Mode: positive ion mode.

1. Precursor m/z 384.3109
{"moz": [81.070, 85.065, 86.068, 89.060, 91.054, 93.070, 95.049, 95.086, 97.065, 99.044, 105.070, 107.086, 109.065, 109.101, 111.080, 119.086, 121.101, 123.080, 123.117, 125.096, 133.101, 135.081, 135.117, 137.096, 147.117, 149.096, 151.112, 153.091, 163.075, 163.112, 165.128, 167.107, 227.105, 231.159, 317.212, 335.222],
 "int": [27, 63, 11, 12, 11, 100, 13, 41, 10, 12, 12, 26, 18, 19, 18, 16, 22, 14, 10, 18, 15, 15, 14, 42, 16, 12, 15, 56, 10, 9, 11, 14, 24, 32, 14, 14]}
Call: C22H42NO4+; most likely C22H38O4 as [M+NH4]+. No structure assigned. It comes off at 632 s.
Peak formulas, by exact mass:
m/z 81.070 C6H9+
m/z 85.065 C5H9O+
m/z 91.054 C7H7+
m/z 93.070 C7H9+
m/z 95.049 C6H7O+
m/z 95.086 C7H11+
m/z 97.065 C6H9O+
m/z 99.044 C5H7O2+
m/z 105.070 C8H9+
m/z 107.086 C8H11+
m/z 109.065 C7H9O+
m/z 109.101 C8H13+
m/z 111.080 C7H11O+
m/z 119.086 C9H11+
m/z 123.117 C9H15+
m/z 135.117 C10H15+
m/z 163.075 C10H11O2+
m/z 163.112 C11H15O+
m/z 165.128 C11H17O+
m/z 231.159 C12H23O4+

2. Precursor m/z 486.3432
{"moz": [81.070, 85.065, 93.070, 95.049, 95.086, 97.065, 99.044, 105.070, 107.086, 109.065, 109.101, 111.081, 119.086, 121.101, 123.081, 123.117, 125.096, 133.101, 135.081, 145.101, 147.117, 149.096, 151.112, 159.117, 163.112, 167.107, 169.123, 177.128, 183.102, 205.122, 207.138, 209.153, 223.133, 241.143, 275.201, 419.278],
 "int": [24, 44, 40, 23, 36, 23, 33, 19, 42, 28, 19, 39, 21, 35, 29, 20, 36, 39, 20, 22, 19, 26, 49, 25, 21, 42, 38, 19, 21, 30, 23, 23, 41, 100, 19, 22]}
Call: C26H48NO7+; most likely C26H44O7 as [M+NH4]+. No structure assigned. It comes off at 632 s.
Peak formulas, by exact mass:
m/z 81.070 C6H9+
m/z 85.065 C5H9O+
m/z 93.070 C7H9+
m/z 95.049 C6H7O+
m/z 95.086 C7H11+
m/z 97.065 C6H9O+
m/z 99.044 C5H7O2+
m/z 105.070 C8H9+
m/z 107.086 C8H11+
m/z 109.065 C7H9O+
m/z 109.101 C8H13+
m/z 111.081 C7H11O+
m/z 119.086 C9H11+
m/z 123.117 C9H15+
m/z 163.112 C11H15O+
m/z 169.123 C10H17O2+
m/z 177.128 C12H17O+
m/z 183.102 C10H15O3+
m/z 205.122 C13H17O2+
m/z 207.138 C13H19O2+
m/z 209.153 C13H21O2+
m/z 223.133 C13H19O3+
m/z 241.143 C13H21O4+

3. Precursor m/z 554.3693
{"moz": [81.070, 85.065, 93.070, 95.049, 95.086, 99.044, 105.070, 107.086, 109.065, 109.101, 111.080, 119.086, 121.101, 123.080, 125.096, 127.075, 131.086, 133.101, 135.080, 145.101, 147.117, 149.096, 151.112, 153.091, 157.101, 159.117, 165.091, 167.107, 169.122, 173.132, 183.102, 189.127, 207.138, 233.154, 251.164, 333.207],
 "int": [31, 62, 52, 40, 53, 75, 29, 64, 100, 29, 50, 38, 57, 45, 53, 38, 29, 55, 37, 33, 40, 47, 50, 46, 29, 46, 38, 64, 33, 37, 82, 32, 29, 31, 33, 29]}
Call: C30H52NO8+; most likely C30H48O8 as [M+NH4]+. No structure assigned. It comes off at 633 s.
Peak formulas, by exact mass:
m/z 81.070 C6H9+
m/z 85.065 C5H9O+
m/z 93.070 C7H9+
m/z 95.049 C6H7O+
m/z 95.086 C7H11+
m/z 99.044 C5H7O2+
m/z 105.070 C8H9+
m/z 107.086 C8H11+
m/z 109.065 C7H9O+
m/z 109.101 C8H13+
m/z 111.080 C7H11O+
m/z 119.086 C9H11+
m/z 157.101 C12H13+
m/z 169.122 C10H17O2+
m/z 173.132 C13H17+
m/z 183.102 C10H15O3+
m/z 189.127 C13H17O+
m/z 207.138 C13H19O2+
m/z 233.154 C15H21O2+
m/z 251.164 C15H23O3+
m/z 333.207 C20H29O4+

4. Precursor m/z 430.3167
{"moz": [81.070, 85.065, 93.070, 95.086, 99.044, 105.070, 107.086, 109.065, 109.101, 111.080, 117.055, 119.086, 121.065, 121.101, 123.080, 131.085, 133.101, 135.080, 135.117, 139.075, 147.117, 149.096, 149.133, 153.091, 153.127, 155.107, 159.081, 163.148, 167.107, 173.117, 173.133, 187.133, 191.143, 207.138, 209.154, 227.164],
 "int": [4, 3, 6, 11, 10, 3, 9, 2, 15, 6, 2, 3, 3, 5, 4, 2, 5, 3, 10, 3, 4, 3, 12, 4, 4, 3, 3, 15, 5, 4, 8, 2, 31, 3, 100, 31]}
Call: C23H44NO6+; most likely C23H40O6 as [M+NH4]+. No structure assigned. It comes off at 637 s.
Peak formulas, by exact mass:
m/z 81.070 C6H9+
m/z 93.070 C7H9+
m/z 95.086 C7H11+
m/z 99.044 C5H7O2+
m/z 107.086 C8H11+
m/z 109.101 C8H13+
m/z 111.080 C7H11O+
m/z 135.117 C10H15+
m/z 149.133 C11H17+
m/z 153.127 C10H17O+
m/z 163.148 C12H19+
m/z 173.133 C13H17+
m/z 191.143 C13H19O+
m/z 209.154 C13H21O2+
m/z 227.164 C13H23O3+

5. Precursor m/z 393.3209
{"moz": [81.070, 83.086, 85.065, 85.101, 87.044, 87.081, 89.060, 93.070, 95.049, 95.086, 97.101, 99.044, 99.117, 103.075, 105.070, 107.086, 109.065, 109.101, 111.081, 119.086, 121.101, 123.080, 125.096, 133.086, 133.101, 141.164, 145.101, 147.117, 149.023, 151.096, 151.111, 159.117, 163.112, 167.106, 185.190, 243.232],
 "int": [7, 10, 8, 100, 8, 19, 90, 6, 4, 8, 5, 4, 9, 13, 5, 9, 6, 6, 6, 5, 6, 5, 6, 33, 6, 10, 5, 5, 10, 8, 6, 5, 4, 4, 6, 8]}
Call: C21H45O6+; most likely C21H44O6 as [M+H]+. No structure assigned. Class: Organooxygen compounds. It comes off at 640 s.
Peak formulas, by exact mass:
m/z 81.070 C6H9+
m/z 83.086 C6H11+
m/z 85.065 C5H9O+
m/z 85.101 C6H13+
m/z 87.044 C4H7O2+
m/z 87.081 C5H11O+
m/z 93.070 C7H9+
m/z 95.049 C6H7O+
m/z 95.086 C7H11+
m/z 97.101 C7H13+
m/z 99.044 C5H7O2+
m/z 99.117 C7H15+
m/z 103.075 C5H11O2+
m/z 105.070 C8H9+
m/z 107.086 C8H11+
m/z 109.065 C7H9O+
m/z 109.101 C8H13+
m/z 111.081 C7H11O+
m/z 119.086 C9H11+
m/z 141.164 C10H21+
m/z 163.112 C11H15O+
m/z 185.190 C12H25O+
m/z 243.232 C15H31O2+

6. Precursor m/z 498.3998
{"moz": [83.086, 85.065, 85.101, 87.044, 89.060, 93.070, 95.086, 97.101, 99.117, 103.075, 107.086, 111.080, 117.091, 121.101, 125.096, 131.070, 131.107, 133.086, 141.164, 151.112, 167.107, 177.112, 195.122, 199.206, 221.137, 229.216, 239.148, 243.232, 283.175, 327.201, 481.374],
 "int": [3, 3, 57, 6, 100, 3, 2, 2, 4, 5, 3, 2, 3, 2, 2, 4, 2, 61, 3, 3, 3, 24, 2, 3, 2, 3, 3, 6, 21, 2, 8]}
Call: C25H56NO8+; most likely C25H52O8 as [M+NH4]+. No structure assigned. It comes off at 641 s.
Peak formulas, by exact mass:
m/z 85.101 C6H13+
m/z 87.044 C4H7O2+
m/z 89.060 C4H9O2+
m/z 99.117 C7H15+
m/z 103.075 C5H11O2+
m/z 177.112 C8H17O4+
m/z 243.232 C15H31O2+
m/z 283.175 C12H27O7+
m/z 481.374 C25H53O8+

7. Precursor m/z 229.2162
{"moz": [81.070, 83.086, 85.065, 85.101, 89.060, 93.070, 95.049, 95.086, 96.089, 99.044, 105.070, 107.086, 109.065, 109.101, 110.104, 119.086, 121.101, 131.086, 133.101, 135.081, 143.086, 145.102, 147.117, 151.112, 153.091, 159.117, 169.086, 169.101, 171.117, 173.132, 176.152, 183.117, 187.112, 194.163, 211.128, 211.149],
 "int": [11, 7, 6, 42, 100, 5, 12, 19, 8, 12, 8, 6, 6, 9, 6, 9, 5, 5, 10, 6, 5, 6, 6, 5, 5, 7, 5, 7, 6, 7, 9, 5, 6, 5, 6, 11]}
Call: C14H29O2+; most likely C14H28O2 as [M+H]+. No structure assigned. Class: Fatty Acyls. It comes off at 642 s.
Peak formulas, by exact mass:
m/z 81.070 C6H9+
m/z 83.086 C6H11+
m/z 85.065 C5H9O+
m/z 85.101 C6H13+
m/z 93.070 C7H9+
m/z 95.086 C7H11+
m/z 107.086 C8H11+
m/z 109.101 C8H13+
Possible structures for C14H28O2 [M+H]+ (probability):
Decyl butyrate, CCCCCCCCCCOC(=O)CCC: 0.09
Decyl isobutyrate, CCCCCCCCCCOC(=O)C(C)C: 0.07
not listed: 0.84

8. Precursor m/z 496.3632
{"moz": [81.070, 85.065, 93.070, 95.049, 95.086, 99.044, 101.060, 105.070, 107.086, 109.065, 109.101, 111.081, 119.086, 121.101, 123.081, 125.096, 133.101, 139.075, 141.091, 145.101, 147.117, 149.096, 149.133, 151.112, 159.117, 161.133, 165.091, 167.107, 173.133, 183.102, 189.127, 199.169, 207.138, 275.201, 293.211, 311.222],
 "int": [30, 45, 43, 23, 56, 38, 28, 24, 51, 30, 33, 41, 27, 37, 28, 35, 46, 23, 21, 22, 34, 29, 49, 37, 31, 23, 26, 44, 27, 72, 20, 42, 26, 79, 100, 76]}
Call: The ion is C28H50NO6+. It comes off at 644 s.
Peak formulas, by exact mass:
m/z 81.070 C6H9+
m/z 85.065 C5H9O+
m/z 93.070 C7H9+
m/z 95.049 C6H7O+
m/z 95.086 C7H11+
m/z 99.044 C5H7O2+
m/z 101.060 C5H9O2+
m/z 105.070 C8H9+
m/z 107.086 C8H11+
m/z 109.065 C7H9O+
m/z 109.101 C8H13+
m/z 111.081 C7H11O+
m/z 119.086 C9H11+
m/z 139.075 C8H11O2+
m/z 141.091 C8H13O2+
m/z 149.133 C11H17+
m/z 161.133 C12H17+
m/z 173.133 C13H17+
m/z 183.102 C10H15O3+
m/z 189.127 C13H17O+
m/z 199.169 C12H23O2+
m/z 207.138 C13H19O2+
m/z 275.201 C18H27O2+
m/z 293.211 C18H29O3+
m/z 311.222 C18H31O4+

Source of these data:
Source given for the study: environmental samples
Mass spectrometer: Q Exactive
Study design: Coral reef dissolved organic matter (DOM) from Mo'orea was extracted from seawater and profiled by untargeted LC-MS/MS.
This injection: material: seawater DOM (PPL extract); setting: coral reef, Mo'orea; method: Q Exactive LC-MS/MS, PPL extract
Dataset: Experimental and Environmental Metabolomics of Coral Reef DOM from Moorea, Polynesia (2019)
